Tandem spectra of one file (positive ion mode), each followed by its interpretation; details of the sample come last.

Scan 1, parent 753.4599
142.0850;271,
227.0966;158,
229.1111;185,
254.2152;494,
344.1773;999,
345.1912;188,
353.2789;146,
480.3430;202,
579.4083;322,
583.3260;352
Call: No confident match or formula. tR 227 s.

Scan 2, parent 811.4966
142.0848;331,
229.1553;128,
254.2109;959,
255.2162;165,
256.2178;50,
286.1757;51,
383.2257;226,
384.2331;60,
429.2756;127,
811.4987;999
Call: Not annotated. tR 213 s.

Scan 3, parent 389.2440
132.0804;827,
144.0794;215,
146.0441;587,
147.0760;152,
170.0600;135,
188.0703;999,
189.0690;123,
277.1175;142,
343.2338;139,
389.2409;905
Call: Ion C22H33N2O4+, likely [M+H]+ of C22H32N2O4; structure open. tR 207 s.
Structure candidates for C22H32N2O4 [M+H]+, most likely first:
  CCCCCCCCOC(=O)CCNC(Cc1c[nH]c2ccccc12)C(=O)O (in silico): 9%
  CCCCC(CC)COC(=O)CCNC(Cc1c[nH]c2ccccc12)C(=O)O (in silico): 8%
  none of these: 83%
Assigned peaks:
  132.0804 C9H10N+
  144.0794 C10H10N+
  146.0441 C5H8NO4+
  147.0760 C5H11N2O3+
  170.0600 C11H8NO+
  188.0703 C11H10NO2+
  189.0690 C15H9+
  277.1175 C14H17N2O4+ (C8H16 lost)
  343.2338 C21H31N2O2+ (CH2O2 lost)
  389.2409 C22H33N2O4+ precursor

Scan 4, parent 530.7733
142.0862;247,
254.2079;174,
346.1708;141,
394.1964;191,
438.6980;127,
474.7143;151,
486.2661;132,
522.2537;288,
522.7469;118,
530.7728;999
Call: Unknown. tR 199 s.

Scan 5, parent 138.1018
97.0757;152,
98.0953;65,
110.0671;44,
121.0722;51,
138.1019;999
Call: Composition C7H12N3+; not identified further. tR 598 s.
Assigned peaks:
  97.0757 C5H9N2+ (C2H3N lost)
  98.0953 C6H12N+ (CN2 lost)
  138.1019 C7H12N3+ precursor

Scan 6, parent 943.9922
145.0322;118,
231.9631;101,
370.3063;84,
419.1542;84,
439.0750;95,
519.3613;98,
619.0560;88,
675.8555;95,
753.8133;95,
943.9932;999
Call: Unknown. tR 303 s.

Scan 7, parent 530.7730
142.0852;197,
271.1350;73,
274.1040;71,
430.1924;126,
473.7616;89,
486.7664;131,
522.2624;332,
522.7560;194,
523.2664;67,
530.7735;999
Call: Not annotated. tR 198 s.

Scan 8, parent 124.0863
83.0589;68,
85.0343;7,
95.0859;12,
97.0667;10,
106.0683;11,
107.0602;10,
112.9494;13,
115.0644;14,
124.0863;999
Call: Composition C6H10N3+; not identified further. tR 487 s.
Assigned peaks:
  83.0589 C4H7N2+ (C2H3N lost)
  107.0602 C6H7N2+ (NH3 lost)
  124.0863 C6H10N3+ precursor

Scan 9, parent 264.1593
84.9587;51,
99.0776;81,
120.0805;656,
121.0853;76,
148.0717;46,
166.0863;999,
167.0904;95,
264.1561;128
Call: C15H21NO3, [M+H]+: Phe-C6:0 or an isomer (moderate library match). C(CC)CCC(=O)NC(Cc1ccccc1)C(=O)O. tR 194 s.
Assigned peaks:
  120.0805 C8H10N+ (C7H12O3 lost)
  166.0863 C9H12NO2+ (C6H10O lost)
  264.1561 C15H22NO3+ precursor

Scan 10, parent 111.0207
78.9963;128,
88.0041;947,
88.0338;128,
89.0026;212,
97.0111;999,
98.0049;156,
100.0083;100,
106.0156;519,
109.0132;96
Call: Unknown. tR 576 s.

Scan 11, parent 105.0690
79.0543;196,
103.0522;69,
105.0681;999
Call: Composition C8H9+; not identified further. tR 196 s.
Structure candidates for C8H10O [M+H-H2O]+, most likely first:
  1-Phenylethanol, CC(O)c1ccccc1: 25%
  1-ethenylcyclohexa-2,4-dien-1-ol, C=CC1(O)C=CC=CC1: 4%
  none of these: 71%
Assigned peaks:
  79.0543 C6H7+ (C2H2 lost)

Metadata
Species named by the depositors: Homo sapiens
Instrument: maXis
Study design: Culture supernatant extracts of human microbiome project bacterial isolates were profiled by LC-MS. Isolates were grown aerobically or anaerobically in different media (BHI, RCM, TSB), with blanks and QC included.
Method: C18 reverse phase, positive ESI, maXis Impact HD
Medium: tryptic soy broth
Setting: anaerobic
Material: culture supernatant
Extract: SPE, 100% methanol elution
Strain: Gardnerella vaginalis JCP8522
Project: HMP cultures full set
Keywords: bacteria, cultures, gut
Accession: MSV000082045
